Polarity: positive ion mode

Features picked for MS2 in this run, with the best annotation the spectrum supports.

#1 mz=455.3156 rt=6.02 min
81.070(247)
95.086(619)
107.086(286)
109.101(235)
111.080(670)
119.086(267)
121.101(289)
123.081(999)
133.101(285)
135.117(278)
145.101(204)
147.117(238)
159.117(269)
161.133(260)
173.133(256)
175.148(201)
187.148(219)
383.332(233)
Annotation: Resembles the [M+H-H2O]+ spectrum of enoxolone (CC1(C(=O)O)CCC2(C)CCC3(C)C(=CC(=O)C4C5(C)CCC(O)C(C)(C)C5CCC43C)C2C1, m/z 453.3363); the precursor differs by +O -CH2. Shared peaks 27, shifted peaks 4. Ion formula C29H43O4+. The formula is firmer than the structure.
Fragment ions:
- m/z 187.148 C14H19+
- m/z 175.148 C13H19+
- m/z 173.133 C13H17+
- m/z 161.133 C12H17+
- m/z 159.117 C12H15+
- m/z 147.117 C11H15+
- m/z 145.101 C11H13+
- m/z 135.117 C10H15+
- m/z 133.101 C10H13+
- m/z 123.081 C8H11O+
- m/z 121.101 C9H13+
- m/z 119.086 C9H11+
- m/z 111.080 C7H11O+
- m/z 109.101 C8H13+
- m/z 107.086 C8H11+
- m/z 95.086 C7H11+
- m/z 81.070 C6H9+

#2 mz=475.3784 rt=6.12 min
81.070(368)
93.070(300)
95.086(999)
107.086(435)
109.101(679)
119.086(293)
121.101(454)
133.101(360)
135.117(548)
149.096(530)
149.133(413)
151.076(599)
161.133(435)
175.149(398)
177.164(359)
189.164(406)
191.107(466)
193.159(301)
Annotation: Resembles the [M+H-H2O]+ spectrum of Protopanaxadiol (CC(C)=CCCC(C)(O)C1CCC2(C)C1C(O)CC1C3(C)CCC(O)C(C)(C)C3CCC12C, m/z 443.3884); the precursor differs by +O2. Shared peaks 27, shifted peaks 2. Ion formula C30H51O4+. The link is tentative.
Fragment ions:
- m/z 191.107 C12H15O2+
- m/z 189.164 C14H21+
- m/z 177.164 C13H21+
- m/z 175.149 C13H19+
- m/z 161.133 C12H17+
- m/z 151.076 C9H11O2+
- m/z 149.133 C11H17+
- m/z 135.117 C10H15+
- m/z 133.101 C10H13+
- m/z 121.101 C9H13+
- m/z 119.086 C9H11+
- m/z 109.101 C8H13+
- m/z 107.086 C8H11+
- m/z 95.086 C7H11+
- m/z 93.070 C7H9+
- m/z 81.070 C6H9+

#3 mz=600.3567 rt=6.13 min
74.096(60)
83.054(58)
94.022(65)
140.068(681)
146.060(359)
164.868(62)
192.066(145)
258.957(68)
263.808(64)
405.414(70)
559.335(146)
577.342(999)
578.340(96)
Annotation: Unassigned.

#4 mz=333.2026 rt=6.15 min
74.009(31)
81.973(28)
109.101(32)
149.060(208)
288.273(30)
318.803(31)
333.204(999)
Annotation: No annotation.

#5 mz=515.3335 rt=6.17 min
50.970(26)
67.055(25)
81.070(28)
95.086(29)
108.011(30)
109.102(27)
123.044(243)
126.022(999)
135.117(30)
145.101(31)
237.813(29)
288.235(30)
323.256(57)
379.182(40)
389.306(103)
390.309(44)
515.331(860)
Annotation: Not annotated.

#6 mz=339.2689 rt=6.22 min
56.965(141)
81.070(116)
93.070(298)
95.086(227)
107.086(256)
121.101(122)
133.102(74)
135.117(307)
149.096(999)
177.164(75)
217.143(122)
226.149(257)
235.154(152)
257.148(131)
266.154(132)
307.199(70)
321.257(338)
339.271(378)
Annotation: Precursor ion composition C24H35O+; no structure assigned.
Fragment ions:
- m/z 339.271 precursor
- m/z 321.257 C24H33+ loss of H2O
- m/z 177.164 C13H21+
- m/z 149.096 C10H13O+
- m/z 135.117 C10H15+
- m/z 133.102 C10H13+
- m/z 121.101 C9H13+
- m/z 107.086 C8H11+
- m/z 95.086 C7H11+
- m/z 93.070 C7H9+
- m/z 81.070 C6H9+

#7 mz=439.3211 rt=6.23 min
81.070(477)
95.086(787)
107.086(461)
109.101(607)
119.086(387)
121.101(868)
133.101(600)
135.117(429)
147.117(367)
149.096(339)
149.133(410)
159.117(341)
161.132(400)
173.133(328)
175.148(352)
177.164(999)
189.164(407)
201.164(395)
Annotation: The ion is C29H43O3+.
Fragment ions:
- m/z 201.164 C15H21+
- m/z 189.164 C14H21+
- m/z 177.164 C13H21+
- m/z 175.148 C13H19+
- m/z 173.133 C13H17+
- m/z 161.132 C12H17+
- m/z 159.117 C12H15+
- m/z 149.133 C11H17+
- m/z 149.096 C10H13O+
- m/z 147.117 C11H15+
- m/z 135.117 C10H15+
- m/z 133.101 C10H13+
- m/z 121.101 C9H13+
- m/z 119.086 C9H11+
- m/z 109.101 C8H13+
- m/z 107.086 C8H11+
- m/z 95.086 C7H11+
- m/z 81.070 C6H9+

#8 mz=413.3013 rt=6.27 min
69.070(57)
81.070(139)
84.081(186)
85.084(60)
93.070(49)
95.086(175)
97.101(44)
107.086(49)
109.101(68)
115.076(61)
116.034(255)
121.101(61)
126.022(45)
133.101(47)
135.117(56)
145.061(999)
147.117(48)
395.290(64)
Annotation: The ion is C22H41N2O5+. This ion alone may not settle the call.
Fragment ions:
- m/z 395.290 C22H39N2O4+ loss of H2O
- m/z 147.117 C11H15+
- m/z 145.061 C5H9N2O3+
- m/z 135.117 C10H15+
- m/z 133.101 C10H13+
- m/z 121.101 C9H13+
- m/z 116.034 C4H6NO3+
- m/z 115.076 C6H11O2+
- m/z 109.101 C8H13+
- m/z 107.086 C8H11+
- m/z 97.101 C7H13+
- m/z 95.086 C7H11+
- m/z 93.070 C7H9+
- m/z 84.081 C5H10N+
- m/z 81.070 C6H9+
- m/z 69.070 C5H9+

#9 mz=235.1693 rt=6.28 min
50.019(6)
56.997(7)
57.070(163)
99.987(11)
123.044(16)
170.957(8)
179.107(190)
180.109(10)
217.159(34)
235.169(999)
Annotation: The ion is C15H23O2+.
Fragment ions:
- m/z 235.169 precursor
- m/z 217.159 C15H21O+ loss of H2O
- m/z 179.107 C11H15O2+ loss of C4H8
- m/z 123.044 C7H7O2+
- m/z 57.070 C4H9+

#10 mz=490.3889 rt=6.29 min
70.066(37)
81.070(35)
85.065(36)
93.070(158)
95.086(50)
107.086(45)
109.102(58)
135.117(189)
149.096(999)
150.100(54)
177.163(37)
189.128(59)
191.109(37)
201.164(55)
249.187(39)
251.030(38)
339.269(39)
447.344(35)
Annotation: The ion is C30H52NO4+.
Fragment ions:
- m/z 201.164 C15H21+
- m/z 189.128 C13H17O+
- m/z 149.096 C10H13O+
- m/z 135.117 C10H15+
- m/z 109.102 C8H13+
- m/z 107.086 C8H11+
- m/z 95.086 C7H11+
- m/z 93.070 C7H9+

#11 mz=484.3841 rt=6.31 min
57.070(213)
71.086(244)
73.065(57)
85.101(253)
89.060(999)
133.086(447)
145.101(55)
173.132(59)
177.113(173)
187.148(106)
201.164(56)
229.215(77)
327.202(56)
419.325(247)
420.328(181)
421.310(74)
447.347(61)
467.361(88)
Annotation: The ion is C24H54NO8+.
Fragment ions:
- m/z 467.361 C24H51O8+ loss of NH3
- m/z 327.202 C14H31O8+
- m/z 229.215 C14H29O2+
- m/z 201.164 C15H21+
- m/z 187.148 C14H19+
- m/z 177.113 C8H17O4+
- m/z 173.132 C13H17+
- m/z 145.101 C11H13+
- m/z 133.086 C6H13O3+
- m/z 89.060 C4H9O2+
- m/z 85.101 C6H13+
- m/z 73.065 C4H9O+
- m/z 71.086 C5H11+
- m/z 57.070 C4H9+

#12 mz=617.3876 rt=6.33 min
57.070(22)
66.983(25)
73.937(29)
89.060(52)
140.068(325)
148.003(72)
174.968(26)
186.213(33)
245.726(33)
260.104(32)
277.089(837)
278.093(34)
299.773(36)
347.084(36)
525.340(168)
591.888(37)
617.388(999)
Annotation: No confident match or formula.

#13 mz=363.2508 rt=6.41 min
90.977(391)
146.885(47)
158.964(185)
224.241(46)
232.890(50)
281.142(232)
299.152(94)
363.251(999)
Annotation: No confident match or formula.

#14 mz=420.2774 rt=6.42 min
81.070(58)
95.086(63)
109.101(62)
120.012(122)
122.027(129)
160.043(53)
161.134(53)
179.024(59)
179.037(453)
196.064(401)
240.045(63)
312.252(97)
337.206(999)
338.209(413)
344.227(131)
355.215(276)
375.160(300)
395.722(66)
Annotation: Likely formula C21H41NO5S ([M+H]+, ion C21H42NO5S+).
Fragment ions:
- m/z 344.227 C18H34NO3S+ loss of C3H8O2
- m/z 337.206 C16H33O5S+ loss of C5H9N
- m/z 312.252 C18H34NO3+
- m/z 196.064 C6H14NO4S+
- m/z 179.037 C6H11O4S+
- m/z 160.043 C6H10NO2S+
- m/z 122.027 C3H8NO2S+
- m/z 120.012 C3H6NO2S+
- m/z 109.101 C8H13+
- m/z 95.086 C7H11+
- m/z 81.070 C6H9+
Candidates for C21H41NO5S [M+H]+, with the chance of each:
- CCCCCCCCCCCCCCC(=O)NC(CSCC(O)CO)C(=O)O (in silico): 22%
- something else: 78%

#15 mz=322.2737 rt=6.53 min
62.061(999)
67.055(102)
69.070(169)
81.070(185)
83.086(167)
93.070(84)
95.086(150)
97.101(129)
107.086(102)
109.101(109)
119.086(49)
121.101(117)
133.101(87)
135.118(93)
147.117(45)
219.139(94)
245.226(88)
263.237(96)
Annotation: [M+H]+ of NAE 18:3, C20H35NO2 (rule-based lipid annotation).
Fragment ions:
- m/z 263.237 C18H31O+ loss of C2H5NO
- m/z 245.226 C18H29+ loss of C2H7NO2
- m/z 147.117 C11H15+
- m/z 135.118 C10H15+
- m/z 133.101 C10H13+
- m/z 121.101 C9H13+
- m/z 119.086 C9H11+
- m/z 109.101 C8H13+
- m/z 107.086 C8H11+
- m/z 97.101 C7H13+
- m/z 95.086 C7H11+
- m/z 93.070 C7H9+
- m/z 83.086 C6H11+
- m/z 81.070 C6H9+
- m/z 69.070 C5H9+
- m/z 67.055 C5H7+
- m/z 62.061 C2H8NO+

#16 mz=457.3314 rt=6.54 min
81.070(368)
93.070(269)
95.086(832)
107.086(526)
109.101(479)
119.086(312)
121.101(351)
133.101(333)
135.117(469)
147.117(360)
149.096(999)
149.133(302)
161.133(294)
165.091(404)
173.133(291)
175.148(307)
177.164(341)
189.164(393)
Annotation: The ion is C29H45O4+.
Fragment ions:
- m/z 189.164 C14H21+
- m/z 177.164 C13H21+
- m/z 175.148 C13H19+
- m/z 173.133 C13H17+
- m/z 165.091 C10H13O2+
- m/z 161.133 C12H17+
- m/z 149.133 C11H17+
- m/z 149.096 C10H13O+
- m/z 147.117 C11H15+
- m/z 135.117 C10H15+
- m/z 133.101 C10H13+
- m/z 121.101 C9H13+
- m/z 119.086 C9H11+
- m/z 109.101 C8H13+
- m/z 107.086 C8H11+
- m/z 95.086 C7H11+
- m/z 93.070 C7H9+
- m/z 81.070 C6H9+

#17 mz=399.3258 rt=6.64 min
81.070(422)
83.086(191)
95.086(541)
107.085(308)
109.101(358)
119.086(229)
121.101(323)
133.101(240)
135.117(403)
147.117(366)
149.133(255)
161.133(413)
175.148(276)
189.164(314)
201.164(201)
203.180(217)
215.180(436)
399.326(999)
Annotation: Level 3: related to the [M+H-2H2O]+ ion of ChenoDeoxyCholic acid, CC(CCC(=O)O)C1CCC2C3C(O)CC4CC(O)CCC4(C)C3CCC12C, with +C3H6 (+42.0470 Da). 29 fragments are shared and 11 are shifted. That gives C27H43O2+.
Fragment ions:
- m/z 399.326 precursor
- m/z 215.180 C16H23+
- m/z 203.180 C15H23+
- m/z 201.164 C15H21+
- m/z 189.164 C14H21+
- m/z 175.148 C13H19+
- m/z 161.133 C12H17+
- m/z 149.133 C11H17+
- m/z 147.117 C11H15+
- m/z 135.117 C10H15+
- m/z 133.101 C10H13+
- m/z 121.101 C9H13+
- m/z 119.086 C9H11+
- m/z 109.101 C8H13+
- m/z 107.085 C8H11+
- m/z 95.086 C7H11+
- m/z 83.086 C6H11+
- m/z 81.070 C6H9+

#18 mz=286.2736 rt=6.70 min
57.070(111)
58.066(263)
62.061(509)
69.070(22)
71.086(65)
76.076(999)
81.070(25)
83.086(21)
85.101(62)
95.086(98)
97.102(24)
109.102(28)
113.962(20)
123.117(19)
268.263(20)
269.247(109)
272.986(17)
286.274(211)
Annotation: NAE 15:0, C17H35NO2, [M+H]+; N-acylethanolamine by its class-specific fragments.
Fragment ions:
- m/z 286.274 precursor
- m/z 269.247 C17H33O2+ loss of NH3
- m/z 95.086 C7H11+
- m/z 85.101 C6H13+
- m/z 76.076 C3H10NO+
- m/z 71.086 C5H11+
- m/z 62.061 C2H8NO+
- m/z 58.066 C3H8N+
- m/z 57.070 C4H9+

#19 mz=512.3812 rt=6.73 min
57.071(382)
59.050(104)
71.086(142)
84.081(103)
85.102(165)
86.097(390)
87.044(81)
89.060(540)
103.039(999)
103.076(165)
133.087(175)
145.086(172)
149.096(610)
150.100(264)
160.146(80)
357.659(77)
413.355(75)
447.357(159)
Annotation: The ion is C25H54NO9+.
Fragment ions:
- m/z 149.096 C10H13O+
- m/z 145.086 C7H13O3+
- m/z 133.087 C6H13O3+
- m/z 103.076 C5H11O2+
- m/z 103.039 C4H7O3+
- m/z 89.060 C4H9O2+
- m/z 87.044 C4H7O2+
- m/z 85.102 C6H13+
- m/z 71.086 C5H11+
- m/z 59.050 C3H7O+
- m/z 57.071 C4H9+

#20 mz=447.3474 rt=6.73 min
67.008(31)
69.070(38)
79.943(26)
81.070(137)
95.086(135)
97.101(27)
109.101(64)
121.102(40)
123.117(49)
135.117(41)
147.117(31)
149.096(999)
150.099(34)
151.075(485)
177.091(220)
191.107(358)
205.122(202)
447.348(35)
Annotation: The ion is C28H47O4+.
Fragment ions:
- m/z 447.348 precursor
- m/z 205.122 C13H17O2+
- m/z 191.107 C12H15O2+
- m/z 177.091 C11H13O2+
- m/z 151.075 C9H11O2+
- m/z 149.096 C10H13O+
- m/z 135.117 C10H15+
- m/z 123.117 C9H15+
- m/z 121.102 C9H13+
- m/z 109.101 C8H13+
- m/z 95.086 C7H11+
- m/z 81.070 C6H9+
Candidates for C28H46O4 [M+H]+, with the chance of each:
- 13'-Carboxy-gamma-tocopherol, Cc1c(O)cc2c(c1C)OC(C)(CCCC(C)CCCC(C)CCCC(C)C(=O)O)CC2: 45%
- COc1cc(C)c2c(c1)CCC(C)(CCCC(C)CCCC(C)CCCC(C)C(=O)O)O2: 5%
- something else: 50%

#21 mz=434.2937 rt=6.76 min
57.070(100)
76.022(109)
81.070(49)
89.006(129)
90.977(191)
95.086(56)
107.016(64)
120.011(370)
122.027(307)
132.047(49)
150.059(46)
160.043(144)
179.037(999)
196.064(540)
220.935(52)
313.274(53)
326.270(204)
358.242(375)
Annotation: Likely formula C22H43NO5S ([M+H]+, ion C22H44NO5S+).
Fragment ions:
- m/z 358.242 C19H36NO3S+ loss of C3H8O2
- m/z 326.270 C19H36NO3+
- m/z 313.274 C19H37O3+
- m/z 196.064 C6H14NO4S+
- m/z 179.037 C6H11O4S+
- m/z 160.043 C6H10NO2S+
- m/z 150.059 C5H12NO2S+
- m/z 132.047 C5H10NOS+
- m/z 122.027 C3H8NO2S+
- m/z 120.011 C3H6NO2S+
- m/z 107.016 C3H7O2S+
- m/z 95.086 C7H11+
- m/z 89.006 C3H5OS+
- m/z 81.070 C6H9+
- m/z 76.022 C2H6NS+
- m/z 57.070 C4H9+
Candidates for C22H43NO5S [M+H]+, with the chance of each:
- CCCCCCCCCCCCCCCC(=O)NC(CSCC(O)CO)C(=O)O: 50%
- CCCCCCCCCCCCCCCC(=O)NC(CSC(CO)CO)C(=O)O: 9%
- something else: 41%

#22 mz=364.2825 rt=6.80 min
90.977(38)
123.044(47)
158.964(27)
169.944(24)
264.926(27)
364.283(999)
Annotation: No confident match or formula.

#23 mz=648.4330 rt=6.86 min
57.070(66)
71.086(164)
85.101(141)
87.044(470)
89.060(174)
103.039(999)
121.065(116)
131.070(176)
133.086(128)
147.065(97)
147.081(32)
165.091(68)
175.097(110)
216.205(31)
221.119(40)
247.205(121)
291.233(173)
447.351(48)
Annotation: Likely formula C33H58O11 ([M+NH4]+, ion C33H62NO11+).
Fragment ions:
- m/z 291.233 C19H31O2+
- m/z 247.205 C17H27O+
- m/z 175.097 C8H15O4+
- m/z 165.091 C10H13O2+
- m/z 147.065 C6H11O4+
- m/z 133.086 C6H13O3+
- m/z 131.070 C6H11O3+
- m/z 121.065 C8H9O+
- m/z 103.039 C4H7O3+
- m/z 89.060 C4H9O2+
- m/z 87.044 C4H7O2+
- m/z 85.101 C6H13+
- m/z 71.086 C5H11+
- m/z 57.070 C4H9+
Candidates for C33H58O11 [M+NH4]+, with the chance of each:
- CCCCCCCCCc1ccc(OCCOCCOCCOCCOCCOCCOCCOCCOCC(=O)O)cc1 (in silico): 11%
- CCC(C)CCC(CC)c1ccc(OCCOCCOCCOCCOCCOCCOCCOCCOCC(=O)O)cc1: 5%
- something else: 84%

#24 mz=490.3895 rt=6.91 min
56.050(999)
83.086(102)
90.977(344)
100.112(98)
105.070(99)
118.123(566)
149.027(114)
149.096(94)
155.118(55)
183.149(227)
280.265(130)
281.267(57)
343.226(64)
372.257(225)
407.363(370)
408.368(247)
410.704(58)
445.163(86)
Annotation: The ion is C30H52NO4+.
Fragment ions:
- m/z 280.265 C18H34NO+
- m/z 149.096 C10H13O+
- m/z 105.070 C8H9+
- m/z 83.086 C6H11+

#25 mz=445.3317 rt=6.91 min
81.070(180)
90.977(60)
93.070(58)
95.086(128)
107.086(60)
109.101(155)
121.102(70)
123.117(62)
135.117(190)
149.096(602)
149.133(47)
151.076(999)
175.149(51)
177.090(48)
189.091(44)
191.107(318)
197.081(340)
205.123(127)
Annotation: The ion is C28H45O4+.
Fragment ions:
- m/z 205.123 C13H17O2+
- m/z 197.081 C10H13O4+
- m/z 191.107 C12H15O2+
- m/z 189.091 C12H13O2+
- m/z 177.090 C11H13O2+
- m/z 175.149 C13H19+
- m/z 151.076 C9H11O2+
- m/z 149.133 C11H17+
- m/z 149.096 C10H13O+
- m/z 135.117 C10H15+
- m/z 123.117 C9H15+
- m/z 121.102 C9H13+
- m/z 109.101 C8H13+
- m/z 107.086 C8H11+
- m/z 95.086 C7H11+
- m/z 93.070 C7H9+
- m/z 81.070 C6H9+

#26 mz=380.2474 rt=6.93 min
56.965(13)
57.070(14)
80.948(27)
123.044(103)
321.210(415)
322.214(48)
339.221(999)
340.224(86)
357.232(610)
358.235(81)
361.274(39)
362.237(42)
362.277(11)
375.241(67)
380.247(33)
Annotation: Not annotated.

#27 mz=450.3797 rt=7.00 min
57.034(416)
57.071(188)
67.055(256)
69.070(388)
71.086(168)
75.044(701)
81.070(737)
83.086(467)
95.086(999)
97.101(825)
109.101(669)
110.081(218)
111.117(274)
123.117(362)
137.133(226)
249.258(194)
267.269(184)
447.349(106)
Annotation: Likely formula C24H48O6 ([M+NH4]+, ion C24H52NO6+).
Fragment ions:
- m/z 137.133 C10H17+
- m/z 123.117 C9H15+
- m/z 111.117 C8H15+
- m/z 109.101 C8H13+
- m/z 97.101 C7H13+
- m/z 95.086 C7H11+
- m/z 83.086 C6H11+
- m/z 81.070 C6H9+
- m/z 75.044 C3H7O2+
- m/z 71.086 C5H11+
- m/z 69.070 C5H9+
- m/z 67.055 C5H7+
- m/z 57.071 C4H9+
- m/z 57.034 C3H5O+

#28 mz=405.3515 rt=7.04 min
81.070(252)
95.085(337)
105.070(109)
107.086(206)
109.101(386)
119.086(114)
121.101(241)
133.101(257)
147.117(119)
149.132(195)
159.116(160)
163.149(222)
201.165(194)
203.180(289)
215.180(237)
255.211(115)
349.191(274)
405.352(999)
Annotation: The ion is C30H45+.
Fragment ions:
- m/z 405.352 precursor
- m/z 255.211 C19H27+
- m/z 215.180 C16H23+
- m/z 203.180 C15H23+
- m/z 201.165 C15H21+
- m/z 163.149 C12H19+
- m/z 159.116 C12H15+
- m/z 149.132 C11H17+
- m/z 147.117 C11H15+
- m/z 133.101 C10H13+
- m/z 121.101 C9H13+
- m/z 119.086 C9H11+
- m/z 109.101 C8H13+
- m/z 107.086 C8H11+
- m/z 105.070 C8H9+
- m/z 95.085 C7H11+
- m/z 81.070 C6H9+

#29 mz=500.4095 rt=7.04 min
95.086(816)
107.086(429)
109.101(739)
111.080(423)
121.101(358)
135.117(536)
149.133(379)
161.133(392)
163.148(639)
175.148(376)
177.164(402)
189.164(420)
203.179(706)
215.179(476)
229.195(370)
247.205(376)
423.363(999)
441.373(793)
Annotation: Ion formula probably C32H54NO3+.
Fragment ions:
- m/z 441.373 C30H49O2+ loss of C2H5NO
- m/z 423.363 C30H47O+ loss of C2H7NO2
- m/z 247.205 C17H27O+
- m/z 229.195 C17H25+
- m/z 215.179 C16H23+
- m/z 203.179 C15H23+
- m/z 189.164 C14H21+
- m/z 177.164 C13H21+
- m/z 175.148 C13H19+
- m/z 163.148 C12H19+
- m/z 161.133 C12H17+
- m/z 149.133 C11H17+
- m/z 135.117 C10H15+
- m/z 121.101 C9H13+
- m/z 111.080 C7H11O+
- m/z 109.101 C8H13+
- m/z 107.086 C8H11+
- m/z 95.086 C7H11+
